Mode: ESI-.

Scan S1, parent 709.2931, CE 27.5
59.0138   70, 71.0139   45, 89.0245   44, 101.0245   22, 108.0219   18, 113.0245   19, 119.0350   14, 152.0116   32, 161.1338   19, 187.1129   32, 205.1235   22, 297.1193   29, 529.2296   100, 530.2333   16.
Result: Precursor ion composition C31H49O18-; no structure assigned.
Annotated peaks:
59.0138 C2H3O2-
71.0139 C3H3O2-
89.0245 C3H5O3-
101.0245 C4H5O3-
108.0219 C6H4O2-•
113.0245 C5H5O3-
119.0350 C4H7O4-
152.0116 C7H4O4-•
161.1338 C12H17-
187.1129 C13H15O-
205.1235 C13H17O2-
297.1193 C11H21O9-
529.2296 C25H37O12-

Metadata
Source given for the study: Amorpha fruticosa
MS platform: Q Exactive
Data set: Reference metabolome of Amorpha fruticosa, several tissues, redundant spectra removed
